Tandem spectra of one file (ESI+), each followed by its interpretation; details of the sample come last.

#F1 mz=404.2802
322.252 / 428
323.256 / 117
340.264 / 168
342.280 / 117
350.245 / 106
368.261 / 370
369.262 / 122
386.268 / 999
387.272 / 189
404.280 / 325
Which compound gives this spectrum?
Ion formula C24H38NO4+; adduct and structure open. Likely class: Steroids and steroid derivatives. tR 3.8 min.
Fragment ions: 322.252 C23H32N+ loss of CH6O4 | 340.264 C23H34NO+ loss of CH2O2 + H2O | 342.280 C23H36NO+ loss of CH2O3 | 350.245 C24H32NO+ loss of 3 H2O | 386.268 C24H36NO3+ loss of H2O | 404.280 precursor

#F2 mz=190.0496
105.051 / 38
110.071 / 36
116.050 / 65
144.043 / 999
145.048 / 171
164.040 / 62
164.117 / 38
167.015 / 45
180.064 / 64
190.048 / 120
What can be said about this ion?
Ion C10H8NO3+, likely [M+H]+ of C10H7NO3; structure open. tR 2.2 min.
Structure candidates for C10H7NO3 [M+H]+, most likely first: Kynurenic acid, O=C(O)c1cc(=O)c2ccccc2[nH]1: 0.35 | none of these: 0.65
Fragment ions: 116.050 C8H6N+ loss of C2H2O3 | 144.043 C9H6NO+ loss of CH2O2 | 190.048 precursor

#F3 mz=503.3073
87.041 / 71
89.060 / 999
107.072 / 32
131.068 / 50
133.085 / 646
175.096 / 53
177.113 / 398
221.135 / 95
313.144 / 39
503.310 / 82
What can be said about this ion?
Best structure, with high confidence: undecaethylene glycol, OCCOCCOCCOCCOCCOCCOCCOCCOCCOCCOCCO (C22H46O12, [M+H]+). Likely class: Organooxygen compounds. tR 2.5 min.
Structure candidates for C22H46O12 [M+H]+, most likely first: undecaethylene glycol, OCCOCCOCCOCCOCCOCCOCCOCCOCCOCCOCCO: 0.93 | none of these: 0.07
Fragment ions: 89.060 C4H9O2+ | 133.085 C6H13O3+ | 175.096 C8H15O4+ | 177.113 C8H17O4+ | 503.310 precursor

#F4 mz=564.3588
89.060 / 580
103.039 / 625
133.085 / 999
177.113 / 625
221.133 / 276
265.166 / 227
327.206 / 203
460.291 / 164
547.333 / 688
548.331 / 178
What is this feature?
Ion formula C24H54NO13+; adduct and structure open. tR 2.6 min.
Fragment ions: 89.060 C4H9O2+ | 103.039 C4H7O3+ | 133.085 C6H13O3+ | 177.113 C8H17O4+ | 221.133 C17H17+ | 265.166 C15H23NO3+• | 460.291 C23H42NO8+ | 547.333 C24H51O13+ loss of NH3

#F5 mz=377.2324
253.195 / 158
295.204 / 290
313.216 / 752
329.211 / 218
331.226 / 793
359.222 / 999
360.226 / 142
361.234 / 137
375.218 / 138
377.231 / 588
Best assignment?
Ion C22H33O5+, likely [M+H]+ of C22H32O5; structure open. tR 2.9 min.
Fragment ions: 253.195 C19H25+ | 295.204 C21H27O+ loss of CH6O4 | 313.216 C21H29O2+ loss of CH2O2 + H2O | 329.211 C21H29O3+ loss of CH4O2 | 331.226 C21H31O3+ loss of CH2O2 | 359.222 C22H31O4+ loss of H2O | 377.231 precursor

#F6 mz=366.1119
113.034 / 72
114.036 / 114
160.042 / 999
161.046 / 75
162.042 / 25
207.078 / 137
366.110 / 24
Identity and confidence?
Ion C16H20N3O5S+, likely [M+H]+ of C16H19N3O5S; structure open. Likely class: Peptidomimetics. tR 2.4 min.
Structure candidates for C16H19N3O5S [M+H]+, most likely first: amoxicillin diketopiperazine, CC1(C)SC(C2NC(=O)C(c3ccc(O)cc3)NC2=O)NC1C(=O)O: 0.18 | none of these: 0.82
Fragment ions: 113.034 C4H5N2O2+ | 114.036 C5H8NS+ | 160.042 C6H10NO2S+ | 207.078 C13H9N3+• | 366.110 precursor

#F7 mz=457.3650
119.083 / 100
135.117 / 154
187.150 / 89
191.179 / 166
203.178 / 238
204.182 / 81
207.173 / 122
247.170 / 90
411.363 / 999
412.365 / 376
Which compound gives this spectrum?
Ion C30H49O3+, likely [M+H]+ of C30H48O3; structure open. tR 6.3 min.
Structure candidates for C30H48O3 [M+H]+, most likely first: Oleanolic acid, CC1(C)CCC2(C(=O)O)CCC3(C)C(=CCC4C5(C)CCC(O)C(C)(C)C5CCC43C)C2C1: 0.13 | Ursolic acid, CC1CCC2(C(=O)O)CCC3(C)C(=CCC4C5(C)CCC(O)C(C)(C)C5CCC43C)C2C1C: 0.06 | 28-oxoallobetulin, CC1(C)CCC23CCC4(C)C(CCC5C6(C)CCC(O)C(C)(C)C6CCC54C)C2C1OC3=O: 0.04 | none of these: 0.77
Fragment ions: 135.117 C10H15+ | 191.179 C14H23+ | 203.178 C15H23+ | 207.173 C14H23O+ | 247.170 C16H23O2+ | 411.363 C29H47O+ loss of CH2O2

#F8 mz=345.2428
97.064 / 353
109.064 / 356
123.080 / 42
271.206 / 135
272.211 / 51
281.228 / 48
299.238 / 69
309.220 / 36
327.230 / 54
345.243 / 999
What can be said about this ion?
Ion formula C22H33O3+; adduct and structure open. tR 4.1 min.
Fragment ions: 97.064 C6H9O+ | 109.064 C7H9O+ | 123.080 C8H11O+ | 271.206 C19H27O+ loss of C3H6O2 | 299.238 C21H31O+ loss of CH2O2 | 309.220 C22H29O+ loss of 2 H2O | 327.230 C22H31O2+ loss of H2O | 345.243 precursor

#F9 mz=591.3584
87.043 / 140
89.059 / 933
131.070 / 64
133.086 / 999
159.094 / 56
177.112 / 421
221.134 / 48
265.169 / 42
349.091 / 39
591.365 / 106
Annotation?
C26H54O14, [M+H]+: HO-PEG13-OH or an isomer (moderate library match). OCCOCCOCCOCCOCCOCCOCCOCCOCCOCCOCCOCCOCCO. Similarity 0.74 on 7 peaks. tR 2.6 min.
Fragment ions: 87.043 C4H7O2+ | 89.059 C4H9O2+ | 131.070 C6H11O3+ | 133.086 C6H13O3+ | 177.112 C8H17O4+

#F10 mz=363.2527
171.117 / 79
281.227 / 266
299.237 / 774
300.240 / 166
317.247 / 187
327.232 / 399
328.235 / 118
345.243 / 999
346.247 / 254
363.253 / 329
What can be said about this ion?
Ion C22H35O4+, likely [M+H]+ of C22H34O4; structure open. tR 3.5 min.
Fragment ions: 171.117 C13H15+ | 281.227 C21H29+ loss of CH6O4 | 299.237 C21H31O+ loss of CH2O2 + H2O | 317.247 C21H33O2+ loss of CH2O2 | 327.232 C22H31O2+ loss of 2 H2O | 345.243 C22H33O3+ loss of H2O | 363.253 precursor

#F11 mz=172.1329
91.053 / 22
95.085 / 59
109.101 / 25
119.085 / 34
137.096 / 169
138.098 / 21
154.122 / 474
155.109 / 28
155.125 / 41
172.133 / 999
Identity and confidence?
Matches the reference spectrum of gabapentin. Formula C9H17NO2, ion [M+H]+, structure NCC1(CC(=O)O)CCCCC1. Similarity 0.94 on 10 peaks. tR 1.1 min.
Fragment ions: 91.053 C7H7+ loss of C2H11NO2 | 95.085 C7H11+ loss of C2H7NO2 | 109.101 C8H13+ loss of CH5NO2 | 119.085 C9H11+ loss of 2 H2O + NH3 | 137.096 C9H13O+ loss of H2O + NH3 | 154.122 C9H16NO+ loss of H2O | 172.133 precursor

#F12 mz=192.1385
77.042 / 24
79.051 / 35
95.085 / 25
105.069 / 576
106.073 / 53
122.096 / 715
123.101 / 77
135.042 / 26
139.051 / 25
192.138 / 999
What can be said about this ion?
Ion C12H18NO+, likely [M+H]+ of C12H17NO; structure open. tR 3.1 min.
Structure candidates for C12H17NO [M+H]+, most likely first: N-Phenethylisobutyramide, CC(C)C(=O)NCCc1ccccc1: 0.24 | C4 0 N-Acyl 2-phenylethylamine, CCCC(=O)NCCc1ccccc1: 0.13 | none of these: 0.63
Fragment ions: 105.069 C8H9+ loss of C4H9NO | 122.096 C8H12N+ loss of C4H6O | 192.138 precursor

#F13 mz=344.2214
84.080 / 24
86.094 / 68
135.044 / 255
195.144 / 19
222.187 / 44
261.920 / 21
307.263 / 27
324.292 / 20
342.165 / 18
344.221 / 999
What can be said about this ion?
Ion formula C21H30NO3+; adduct and structure open. Likely class: Benzodioxoles. tR 5.2 min.
Fragment ions: 84.080 C5H10N+ | 135.044 C8H7O2+ | 344.221 precursor

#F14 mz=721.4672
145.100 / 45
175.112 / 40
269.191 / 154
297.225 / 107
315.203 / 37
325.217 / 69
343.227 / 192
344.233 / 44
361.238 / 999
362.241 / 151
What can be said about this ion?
Ion formula C44H65O8+; adduct and structure open. Likely class: Steroids and steroid derivatives. tR 3.3 min.
Fragment ions: 269.191 C19H25O+ | 343.227 C22H31O3+ | 361.238 C22H33O4+

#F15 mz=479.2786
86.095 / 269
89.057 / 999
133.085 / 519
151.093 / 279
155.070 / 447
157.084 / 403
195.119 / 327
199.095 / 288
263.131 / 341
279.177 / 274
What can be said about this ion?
Not annotated. tR 2.7 min.

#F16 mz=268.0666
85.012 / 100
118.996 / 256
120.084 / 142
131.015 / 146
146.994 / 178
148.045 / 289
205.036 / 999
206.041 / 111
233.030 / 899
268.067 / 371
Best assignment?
Ion formula C9H18NO4S2+; adduct and structure open. tR 2.3 min.
Fragment ions: 120.084 C5H14NS+ | 131.015 C5H7O2S+ | 146.994 C5H7OS2+ | 205.036 C8H13O2S2+ loss of CH5NO2 | 233.030 C9H13O3S2+ loss of H2O + NH3 | 268.067 precursor

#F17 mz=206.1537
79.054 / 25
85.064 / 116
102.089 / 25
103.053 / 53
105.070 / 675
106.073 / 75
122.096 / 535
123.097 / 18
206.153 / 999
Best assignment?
Ion C13H20NO+, likely [M+H]+ of C13H19NO; structure open. Likely class: Fatty Acyls. tR 3.3 min.
Structure candidates for C13H19NO [M+H]+, most likely first: N-(2-phenylethyl)pentanamide, CCCCC(=O)NCCc1ccccc1: 0.19 | 3-methyl-n-(2-phenylethyl)butanamide, CC(C)CC(=O)NCCc1ccccc1: 0.19 | 2-Methylbutyric acid 2-phenylethylamide, CCC(C)C(=O)NCCc1ccccc1: 0.03 | none of these: 0.59
Fragment ions: 85.064 C5H9O+ | 103.053 C8H7+ | 105.070 C8H9+ | 122.096 C8H12N+ loss of C5H8O | 206.153 precursor

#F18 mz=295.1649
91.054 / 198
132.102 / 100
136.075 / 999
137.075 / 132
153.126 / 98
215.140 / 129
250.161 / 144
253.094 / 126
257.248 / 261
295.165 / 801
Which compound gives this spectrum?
Ion C15H23N2O4+, likely [M+H]+ of C15H22N2O4; structure open. tR 2.0 min.
Fragment ions: 91.054 C7H7+ | 132.102 C6H14NO2+ | 136.075 C8H10NO+ | 295.165 precursor

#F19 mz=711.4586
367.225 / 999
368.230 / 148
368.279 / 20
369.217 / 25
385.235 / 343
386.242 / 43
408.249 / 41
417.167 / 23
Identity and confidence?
Ion formula C44H64NaO6+; adduct and structure open. tR 4.1 min.

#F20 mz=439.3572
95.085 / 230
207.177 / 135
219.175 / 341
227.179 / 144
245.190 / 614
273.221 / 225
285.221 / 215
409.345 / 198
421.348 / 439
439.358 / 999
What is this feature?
Ion formula C30H47O2+; adduct and structure open. tR 5.8 min.
Fragment ions: 95.085 C7H11+ | 227.179 C17H23+ | 245.190 C17H25O+ | 273.221 C19H29O+ | 285.221 C20H29O+ | 409.345 C29H45O+ loss of CH2O | 439.358 precursor

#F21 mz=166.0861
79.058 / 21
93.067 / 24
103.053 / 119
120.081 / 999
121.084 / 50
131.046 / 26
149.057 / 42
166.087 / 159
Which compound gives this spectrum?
[M+H]+ of Phenylalanine (C9H11NO2); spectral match. NC(Cc1ccccc1)C(=O)O. Class: Carboxylic acids and derivatives. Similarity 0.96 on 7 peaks. tR 0.5 min.
Fragment ions: 103.053 C8H7+ loss of CH5NO2 | 120.081 C8H10N+ loss of CH2O2 | 166.087 precursor

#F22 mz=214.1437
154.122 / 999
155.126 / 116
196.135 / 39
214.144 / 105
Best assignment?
Ion C11H20NO3+, likely [M+H]+ of C11H19NO3; structure open. tR 2.7 min.
Structure candidates for C11H19NO3 [M+H]+, most likely first: 2-[1-(acetamidomethyl)cyclohexyl]acetic acid, CC(=O)NCC1(CC(=O)O)CCCCC1: 0.47 | none of these: 0.53
Fragment ions: 154.122 C9H16NO+ loss of C2H4O2 | 214.144 precursor

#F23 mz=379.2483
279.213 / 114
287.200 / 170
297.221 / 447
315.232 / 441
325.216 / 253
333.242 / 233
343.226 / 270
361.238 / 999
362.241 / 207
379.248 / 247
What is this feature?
Ion C22H35O5+, likely [M+H]+ of C22H34O5; structure open. tR 2.9 min.
Fragment ions: 287.200 C19H27O2+ loss of C3H8O3 | 297.221 C21H29O+ loss of CH6O4 | 315.232 C21H31O2+ loss of CH2O2 + H2O | 325.216 C22H29O2+ loss of 3 H2O | 333.242 C21H33O3+ loss of CH2O2 | 343.226 C22H31O3+ loss of 2 H2O | 361.238 C22H33O4+ loss of H2O | 379.248 precursor

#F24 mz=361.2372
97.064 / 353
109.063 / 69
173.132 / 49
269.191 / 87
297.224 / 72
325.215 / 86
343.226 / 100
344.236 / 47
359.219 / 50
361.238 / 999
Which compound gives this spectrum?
Ion C22H33O4+, likely [M+H]+ of C22H32O4; structure open. Likely class: Steroids and steroid derivatives. tR 3.2 min.
Structure candidates for C22H32O4 [M+H]+, most likely first: 9alpha-hydroxy-3-oxo-23,24-bisnorchol-4-en-22-oate, CC(C(=O)O)C1CCC2C3CCC4=CC(=O)CCC4(C)C3(O)CCC12C: 0.05 | CC12CCC(=O)C=C1CCC1C2CCC2(C)C(CC(O)C(=O)O)CCC12: 0.04 | CC(C(=O)O)C1CC2=CC(=O)CCC2(C)C2CCC3(C)C(O)CCC3C12: 0.04 | none of these: 0.87
Fragment ions: 97.064 C6H9O+ | 173.132 C13H17+ | 325.215 C22H29O2+ loss of 2 H2O | 343.226 C22H31O3+ loss of H2O | 361.238 precursor

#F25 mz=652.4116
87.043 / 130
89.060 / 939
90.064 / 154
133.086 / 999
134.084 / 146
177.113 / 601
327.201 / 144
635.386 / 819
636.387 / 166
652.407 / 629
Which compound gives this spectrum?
Ion formula C28H62NO15+; adduct and structure open. Likely class: Organooxygen compounds. tR 2.6 min.
Fragment ions: 87.043 C4H7O2+ | 89.060 C4H9O2+ | 133.086 C6H13O3+ | 177.113 C11H15NO+• | 327.201 C14H31O8+ | 635.386 C28H59O15+ loss of NH3 | 652.407 precursor

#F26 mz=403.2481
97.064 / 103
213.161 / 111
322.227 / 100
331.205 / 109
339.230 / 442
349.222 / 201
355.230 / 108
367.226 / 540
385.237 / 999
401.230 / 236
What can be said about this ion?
Ion formula C24H35O5+; adduct and structure open. Likely class: Steroids and steroid derivatives. tR 3.0 min.
Fragment ions: 97.064 C6H9O+ | 331.205 C24H27O+ loss of H8O4 | 339.230 C23H31O2+ loss of CH2O2 + H2O | 367.226 C24H31O3+ loss of 2 H2O | 385.237 C24H33O4+ loss of H2O

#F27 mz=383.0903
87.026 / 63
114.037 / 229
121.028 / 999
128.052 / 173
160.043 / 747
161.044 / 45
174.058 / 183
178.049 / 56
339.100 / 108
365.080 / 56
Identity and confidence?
Ion C16H19N2O7S+, likely [M+H]+ of C16H18N2O7S; structure open. Likely class: Carboxylic acids and derivatives. tR 2.5 min.
Structure candidates for C16H18N2O7S [M+H]+, most likely first: CC1(C)SC(C(NC(=O)C(=O)c2ccc(O)cc2)C(=O)O)NC1C(=O)O (in silico): 0.22 | none of these: 0.78
Fragment ions: 87.026 C4H7S+ | 114.037 C5H8NS+ | 121.028 C7H5O2+ | 128.052 C6H10NS+ | 160.043 C6H10NO2S+ | 174.058 C7H12NO2S+ | 178.049 C9H8NO3+ | 339.100 C15H19N2O5S+ loss of CO2 | 365.080 C16H17N2O6S+ loss of H2O

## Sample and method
Species: Homo sapiens
Mass spectrometer: maXis
Extract: methanol-water (1:1)
Method: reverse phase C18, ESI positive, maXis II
Clinical group: healthy
Material: feces
Project: twin study
MassIVE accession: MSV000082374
